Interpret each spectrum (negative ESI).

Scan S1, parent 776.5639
184.8008:5 231.2127:9[C17H27-] 253.7667:5 285.2592:25[C21H33-] 298.9424:6 329.2489:100[C22H33O2-] 353.4387:5 439.9627:5 464.3145:25[C23H47NO6P-] 528.1469:5 776.5667:12[precursor]
Call: C45H79NO7P-; most likely C45H80NO7P as [M-H]-. No structure assigned. Likely class: Glycerophospholipids.

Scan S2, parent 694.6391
63.9919:6 120.9928:8 145.8311:7 233.9621:9 237.2232:11[C16H29O-] 267.0255:9 366.3754:11[C24H48NO-] 392.3898:45[C26H50NO-] 408.3855:8[C26H50NO2-] 488.1109:8 501.8652:8 648.6310:100[C42H82NO3- loss of CH2O2]
Call: Ion formula C43H84NO5-; adduct and structure open. Likely class: Sphingolipids.

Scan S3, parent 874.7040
71.0135:24[C3H3O2-] 89.0243:100[C3H5O3-] 101.0244:50[C4H5O3-] 113.0243:14[C5H5O3-] 119.0351:52[C4H7O4-] 160.0136:10 179.0564:23[C6H11O6-] 367.3564:11 422.4001:41[C27H52NO2-] 490.4938:11 534.7697:10 652.7383:11 666.6423:22[C42H84NO4-] 828.6971:46[C48H94NO9- loss of CH2O2]
Call: Ion formula C49H96NO11-; adduct and structure open.

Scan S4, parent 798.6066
108.1373:2 124.9140:2 129.8824:2 130.1497:2 140.0119:3 281.2487:100[C18H33O2-] 309.2802:17[C20H37O2-] 337.3114:31[C22H41O2-] 338.1301:2 516.5469:2 534.3542:3 678.6540:3 738.7593:2 745.0107:2 798.6043:9[precursor]
Call: phosphatidylethanolamine; PE 40:2; C45H86NO8P; [M-H]-.

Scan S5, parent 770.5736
140.0117:3 196.0386:3 253.2175:2 281.2492:6[C18H33O2-] 283.2646:34[C18H35O2-] 307.2647:100[C20H35O2-] 308.2684:4 309.2794:3 480.3110:2 770.5751:9[precursor]
Call: Fragments are those of a phosphatidylethanolamine. Mass fits PE 18:0_20:2, C43H82NO8P, as [M-H]-.

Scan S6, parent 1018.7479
89.0244:44[C3H5O3-] 101.0243:37[C4H5O3-] 113.0241:21[C5H5O3-] 179.0568:10[C6H11O6-] 630.5172:12 648.6343:15 810.6891:13 972.7358:100[C54H102NO13- loss of CH2O2]
Call: C55H104NO15-; most likely C54H103NO13 as [M+HCOO]-. No structure assigned. Likely class: Sphingolipids.

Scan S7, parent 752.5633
113.0143:3 188.2120:3 305.2490:100[C20H33O2-] 307.2645:56[C20H35O2-] 318.1874:3 333.2813:4 446.3034:3 464.3116:5 752.5594:10[precursor]
Call: C43H79NO7P-; most likely C43H80NO7P as [M-H]-. No structure assigned. Likely class: Glycerophospholipids.

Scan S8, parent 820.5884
282.3177:4[C19H40N-] 303.2331:100[C20H31O2-] 337.3114:46[C22H41O2-] 342.1554:4 390.9419:4 438.8273:5 517.2480:5
Call: C47H83NO8P-; most likely C47H84NO8P as [M-H]-. No structure assigned. Likely class: Glycerophospholipids.

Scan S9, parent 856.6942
67.0492:12 71.0134:43[C3H3O2-] 89.0242:100[C3H5O3-] 96.9698:13 101.0243:56[C4H5O3-] 113.0244:23[C5H5O3-] 119.0351:21[C4H7O4-] 147.0697:12[C9H9NO-•] 252.1203:12 275.8248:13 392.3887:15[C26H50NO-] 648.6305:73[C42H82NO3-] 810.6821:65[C48H92NO8- loss of CH2O2]
Call: Lipid HexCer 42:1;O2 (C48H93NO8, [M+HCOO]-); chains and positions are not fixed.

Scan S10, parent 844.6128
72.8909:3 78.9588:28[O3P-] 96.9696:5[H2O4P-] 112.9037:3 152.9959:53[C3H6O5P-] 253.2173:14[C16H29O2-] 281.2496:40[C18H33O2-] 339.3267:100[C22H43O2-] 340.3290:4 367.3578:26[C24H47O2-] 417.2418:5[C21H38O6P-] 475.3196:35[C25H48O6P-] 493.3301:14[C25H50O7P-] 503.3507:7[C27H52O6P-] 521.3663:4 757.5795:38
Call: Fragments are those of a phosphatidylserine. Mass fits PS 40:1, C46H88NO10P, as [M-H]-.

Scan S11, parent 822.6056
101.9822:4 110.9395:4 274.8559:5 276.2480:5 305.2492:100[C20H33O2-] 307.2622:15 337.3105:35[C22H41O2-] 359.1865:5[C21H27O5-] 449.1407:5 554.5542:5[C35H72NO3-] 822.6050:6[precursor]
Call: C47H85NO8P-; most likely C47H86NO8P as [M-H]-. No structure assigned.

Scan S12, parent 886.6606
96.9695:9[H2O4P-] 117.0225:5 124.0340:4 281.2492:100[C18H33O2-] 309.2804:6[C20H37O2-] 337.3107:29[C22H41O2-] 352.2464:6 826.6376:26
Call: Lipid: PC 18:1_22:1 (C48H92NO8P, [M+HCOO]-).

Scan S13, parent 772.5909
71.0295:3 71.9202:3 76.8841:3 96.9695:4[H2O4P-] 122.0379:3 131.8932:4 216.9292:4 281.2491:7[C18H33O2-] 283.2645:27[C18H35O2-] 309.2802:100[C20H37O2-] 424.7983:8 442.8067:23 460.8181:18 478.8326:11 492.7413:4 522.7728:4 772.5966:8
Call: C43H83NO8P-; most likely C43H84NO8P as [M-H]-. No structure assigned. Likely class: Glycerophospholipids.

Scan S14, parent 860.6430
160.0064:11 255.2318:47 281.2479:87[C18H33O2-] 283.2661:20 309.2805:100[C20H37O2-] 311.2967:15[C20H39O2-] 332.9598:12 337.3102:19[C22H41O2-] 800.6291:55 857.3423:16
Call: C47H91NO10P-; most likely C46H90NO8P as [M+HCOO]-. No structure assigned. Likely class: Glycerophospholipids.

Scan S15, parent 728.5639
255.2332:2 281.2488:100[C18H33O2-] 282.2531:3 309.2803:18[C20H37O2-] 446.3034:3 464.3160:8[C23H47NO6P-] 728.5647:9[precursor]
Call: C41H79NO7P-; most likely C41H80NO7P as [M-H]-. No structure assigned. Likely class: Glycerophospholipids.

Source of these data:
Source: Homo sapiens
Instrument: Thermo Q Exactive Orbitrap
Study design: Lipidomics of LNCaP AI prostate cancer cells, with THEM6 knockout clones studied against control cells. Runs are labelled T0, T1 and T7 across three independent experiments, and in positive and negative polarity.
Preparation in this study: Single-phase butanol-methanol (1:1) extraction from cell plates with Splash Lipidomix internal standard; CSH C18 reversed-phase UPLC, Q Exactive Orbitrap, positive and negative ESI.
Sample: strain: LNCaP AI; method: negative polarity, reversed-phase C18; extract: butanol-methanol (1:1); material: LNCaP AI cells
Data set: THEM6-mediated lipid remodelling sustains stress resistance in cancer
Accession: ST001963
